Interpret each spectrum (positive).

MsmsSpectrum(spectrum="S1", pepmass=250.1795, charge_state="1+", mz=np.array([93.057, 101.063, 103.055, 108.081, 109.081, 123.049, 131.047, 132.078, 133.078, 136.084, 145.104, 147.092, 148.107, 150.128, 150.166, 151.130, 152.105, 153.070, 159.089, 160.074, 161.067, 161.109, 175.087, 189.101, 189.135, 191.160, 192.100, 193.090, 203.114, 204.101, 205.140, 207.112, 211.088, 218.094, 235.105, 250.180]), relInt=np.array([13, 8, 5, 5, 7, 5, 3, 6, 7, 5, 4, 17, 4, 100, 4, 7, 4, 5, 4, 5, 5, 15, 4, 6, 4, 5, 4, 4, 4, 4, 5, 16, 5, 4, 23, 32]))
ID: The ion is C15H24NO2+. (p = 0.95). Eluted at 215 s.
Candidates for C15H23NO2 [M+H]+, with the chance of each: N-(4-butylphenyl)-5-hydroxypentanamide, CCCCc1ccc(NC(=O)CCCCO)cc1, p=0.34; none of these, p=0.66

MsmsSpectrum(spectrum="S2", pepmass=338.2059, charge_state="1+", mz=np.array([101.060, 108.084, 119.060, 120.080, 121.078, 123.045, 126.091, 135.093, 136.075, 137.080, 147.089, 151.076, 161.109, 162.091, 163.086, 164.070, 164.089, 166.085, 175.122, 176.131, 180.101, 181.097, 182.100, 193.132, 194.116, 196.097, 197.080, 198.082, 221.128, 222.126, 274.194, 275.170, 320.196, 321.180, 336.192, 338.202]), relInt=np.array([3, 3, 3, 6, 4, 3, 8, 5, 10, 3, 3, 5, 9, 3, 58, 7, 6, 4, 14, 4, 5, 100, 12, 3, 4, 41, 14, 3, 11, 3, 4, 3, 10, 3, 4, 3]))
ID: Fragments: 196.097 C10H14NO3+, 181.097 C9H13N2O2+, 175.122 C11H15N2+, 163.086 C9H11N2O+. Tentative composition C17H28N3O4+. (p = 0.69). Eluted at 219 s.

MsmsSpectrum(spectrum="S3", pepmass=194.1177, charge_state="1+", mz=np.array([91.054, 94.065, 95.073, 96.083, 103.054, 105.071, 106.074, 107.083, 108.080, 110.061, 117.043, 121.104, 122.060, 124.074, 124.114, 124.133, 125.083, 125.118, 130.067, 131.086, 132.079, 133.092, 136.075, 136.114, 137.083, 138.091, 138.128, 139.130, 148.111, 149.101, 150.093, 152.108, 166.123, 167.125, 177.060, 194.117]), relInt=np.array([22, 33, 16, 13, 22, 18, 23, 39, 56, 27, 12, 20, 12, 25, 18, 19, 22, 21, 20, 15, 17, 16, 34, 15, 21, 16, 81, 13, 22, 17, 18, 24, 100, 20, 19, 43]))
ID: Main product ions: 166.123 C10H16NO+, 138.128 C9H16N+. The ion is C11H16NO2+. (p = 0.96). Eluted at 226 s.

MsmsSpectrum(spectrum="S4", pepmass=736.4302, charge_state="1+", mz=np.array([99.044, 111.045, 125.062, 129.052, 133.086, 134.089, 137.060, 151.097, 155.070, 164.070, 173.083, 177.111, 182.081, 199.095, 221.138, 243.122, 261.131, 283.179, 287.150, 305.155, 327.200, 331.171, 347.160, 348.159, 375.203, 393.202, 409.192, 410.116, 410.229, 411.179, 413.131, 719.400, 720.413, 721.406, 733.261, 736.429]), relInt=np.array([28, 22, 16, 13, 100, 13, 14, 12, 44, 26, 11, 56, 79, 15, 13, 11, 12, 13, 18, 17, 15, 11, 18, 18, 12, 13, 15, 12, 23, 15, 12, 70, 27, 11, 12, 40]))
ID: Main product ions: 182.081 C9H12NO3+, 177.111 C8H17O4+, 155.070 C8H11O3+, 133.086 C6H13O3+. The ion is C32H66NO17+. (p = 0.92). Eluted at 246 s.

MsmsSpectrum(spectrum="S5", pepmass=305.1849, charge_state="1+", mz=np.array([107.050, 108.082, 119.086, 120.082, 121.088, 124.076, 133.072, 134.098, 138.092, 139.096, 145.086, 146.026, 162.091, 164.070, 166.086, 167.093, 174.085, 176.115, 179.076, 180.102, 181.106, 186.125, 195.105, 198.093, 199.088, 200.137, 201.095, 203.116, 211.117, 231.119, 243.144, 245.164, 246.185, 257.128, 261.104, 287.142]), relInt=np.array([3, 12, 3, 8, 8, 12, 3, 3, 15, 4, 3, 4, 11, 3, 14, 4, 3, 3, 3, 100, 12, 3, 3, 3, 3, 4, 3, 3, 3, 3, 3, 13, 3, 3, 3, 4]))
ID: The ion is C17H25N2O3+. (p = 0.98). Eluted at 262 s.

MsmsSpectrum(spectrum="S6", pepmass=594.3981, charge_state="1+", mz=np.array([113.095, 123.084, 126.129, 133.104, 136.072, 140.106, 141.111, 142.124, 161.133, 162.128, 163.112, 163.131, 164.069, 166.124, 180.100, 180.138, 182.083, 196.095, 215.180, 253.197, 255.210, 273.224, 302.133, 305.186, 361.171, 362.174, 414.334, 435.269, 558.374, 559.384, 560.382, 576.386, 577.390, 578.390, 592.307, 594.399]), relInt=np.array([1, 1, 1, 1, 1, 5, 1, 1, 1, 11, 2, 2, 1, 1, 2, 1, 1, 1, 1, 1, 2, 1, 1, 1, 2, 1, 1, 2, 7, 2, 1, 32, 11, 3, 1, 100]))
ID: C33H56NO8+; most likely C33H55NO8 as [M+H]+. No structure assigned. Class: Steroids and steroid derivatives. (p = 0.90). Eluted at 263 s.

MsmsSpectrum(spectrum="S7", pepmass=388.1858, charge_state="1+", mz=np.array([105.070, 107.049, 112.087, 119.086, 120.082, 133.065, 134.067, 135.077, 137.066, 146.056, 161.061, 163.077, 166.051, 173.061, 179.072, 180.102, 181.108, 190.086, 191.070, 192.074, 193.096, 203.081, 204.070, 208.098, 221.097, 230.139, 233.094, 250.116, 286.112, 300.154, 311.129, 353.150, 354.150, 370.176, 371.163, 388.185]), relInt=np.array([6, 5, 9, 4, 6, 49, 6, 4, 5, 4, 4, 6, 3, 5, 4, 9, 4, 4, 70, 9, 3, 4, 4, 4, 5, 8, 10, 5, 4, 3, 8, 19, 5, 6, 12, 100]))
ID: C20H26N3O5+; most likely C20H25N3O5 as [M+H]+. No structure assigned. (p = 0.81). Eluted at 267 s.

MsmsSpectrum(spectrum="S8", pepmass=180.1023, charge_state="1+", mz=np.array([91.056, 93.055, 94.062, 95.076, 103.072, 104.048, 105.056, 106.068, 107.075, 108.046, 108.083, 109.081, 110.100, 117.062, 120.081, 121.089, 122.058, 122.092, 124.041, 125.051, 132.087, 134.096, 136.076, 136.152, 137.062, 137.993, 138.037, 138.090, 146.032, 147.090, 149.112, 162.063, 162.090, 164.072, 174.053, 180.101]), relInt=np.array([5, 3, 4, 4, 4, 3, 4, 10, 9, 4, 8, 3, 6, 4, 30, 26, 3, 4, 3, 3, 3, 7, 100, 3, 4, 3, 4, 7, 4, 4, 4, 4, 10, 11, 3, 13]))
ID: Fragments: 164.072 C9H10NO2+, 136.076 C8H10NO+, 120.081 C8H10N+. C10H14NO2+; most likely C10H13NO2 as [M+H]+. No structure assigned. (p = 0.94). Eluted at 271 s.

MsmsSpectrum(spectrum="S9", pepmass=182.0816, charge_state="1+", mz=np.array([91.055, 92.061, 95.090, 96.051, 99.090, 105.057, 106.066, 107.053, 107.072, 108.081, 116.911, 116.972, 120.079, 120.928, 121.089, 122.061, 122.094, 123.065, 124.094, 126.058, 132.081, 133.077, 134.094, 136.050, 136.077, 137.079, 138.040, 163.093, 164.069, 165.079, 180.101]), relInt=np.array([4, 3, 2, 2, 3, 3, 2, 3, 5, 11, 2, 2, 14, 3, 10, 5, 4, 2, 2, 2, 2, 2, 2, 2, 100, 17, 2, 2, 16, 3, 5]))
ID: Fragment formulas: 136.077 C8H10NO+, 108.081 C7H10N+. C9H12NO3+; most likely C9H11NO3 as [M+H]+. No structure assigned. Class: Pyridines and derivatives. (p = 0.93). Eluted at 272 s.

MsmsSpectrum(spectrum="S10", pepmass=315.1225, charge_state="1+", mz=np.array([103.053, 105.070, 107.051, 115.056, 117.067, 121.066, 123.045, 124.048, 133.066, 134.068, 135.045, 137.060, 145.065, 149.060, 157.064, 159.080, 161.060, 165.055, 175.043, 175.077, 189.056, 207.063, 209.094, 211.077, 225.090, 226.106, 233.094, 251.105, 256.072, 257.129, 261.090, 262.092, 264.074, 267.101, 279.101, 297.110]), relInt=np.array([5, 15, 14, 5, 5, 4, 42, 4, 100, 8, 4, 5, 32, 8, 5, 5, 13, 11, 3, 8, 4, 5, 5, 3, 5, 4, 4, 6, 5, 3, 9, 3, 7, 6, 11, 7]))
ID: C18H19O5+; most likely C18H18O5 as [M+H]+. No structure assigned. Class: Furanoid lignans. (p = 0.92). Eluted at 287 s.
Candidates for C18H18O5 [M+H]+, with the chance of each: 5-Hydroxyenterolactone, O=C1OCC(Cc2cccc(O)c2)C1Cc1cc(O)cc(O)c1, p=0.21; 4'-Hydroxyenterolactone, O=C1OCC(Cc2ccc(O)c(O)c2)C1Cc1cccc(O)c1, p=0.10; 4-Hydroxyenterolactone, O=C1OCC(Cc2cccc(O)c2)C1Cc1ccc(O)c(O)c1, p=0.08; 2-Hydroxyenterolactone, O=C1OCC(Cc2cccc(O)c2)C1Cc1cccc(O)c1O, p=0.04; 6-Hydroxyenterolactone, O=C1OCC(Cc2cccc(O)c2)C1Cc1cc(O)ccc1O, p=0.04; none of these, p=0.53

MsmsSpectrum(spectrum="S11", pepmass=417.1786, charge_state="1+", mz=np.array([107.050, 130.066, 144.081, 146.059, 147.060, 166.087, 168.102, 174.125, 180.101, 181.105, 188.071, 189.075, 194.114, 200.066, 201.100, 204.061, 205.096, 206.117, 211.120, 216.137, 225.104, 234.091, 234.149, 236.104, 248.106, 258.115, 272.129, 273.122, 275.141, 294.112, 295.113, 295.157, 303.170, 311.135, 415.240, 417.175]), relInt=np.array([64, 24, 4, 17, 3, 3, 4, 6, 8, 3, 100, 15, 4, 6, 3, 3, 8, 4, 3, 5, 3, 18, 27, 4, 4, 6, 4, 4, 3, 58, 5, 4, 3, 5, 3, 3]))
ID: C25H25N2O4+; most likely C25H24N2O4 as [M+H]+. No structure assigned. (p = 0.97). Eluted at 291 s.

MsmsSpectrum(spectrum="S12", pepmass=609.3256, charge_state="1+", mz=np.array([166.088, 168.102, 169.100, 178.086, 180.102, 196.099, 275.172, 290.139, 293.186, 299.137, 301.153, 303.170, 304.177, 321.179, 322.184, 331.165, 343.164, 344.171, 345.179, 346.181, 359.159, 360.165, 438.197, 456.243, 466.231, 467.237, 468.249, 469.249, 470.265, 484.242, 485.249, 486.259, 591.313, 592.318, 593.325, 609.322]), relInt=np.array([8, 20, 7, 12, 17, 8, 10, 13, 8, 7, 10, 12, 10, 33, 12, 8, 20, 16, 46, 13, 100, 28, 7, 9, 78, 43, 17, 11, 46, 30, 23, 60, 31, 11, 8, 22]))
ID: C33H45N4O7+; most likely C33H44N4O7 as [M+H]+. No structure assigned. Class: Tetrapyrroles and derivatives. (p = 0.93). Eluted at 294 s.

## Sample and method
Sample origin: Homo sapiens
Mass spectrometer: maXis
Study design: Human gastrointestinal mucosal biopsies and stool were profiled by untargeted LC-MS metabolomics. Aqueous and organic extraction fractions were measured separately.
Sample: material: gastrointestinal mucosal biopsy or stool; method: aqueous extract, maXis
Project: Human dataset
Tags: Human, Gastrointestinal tract
Repository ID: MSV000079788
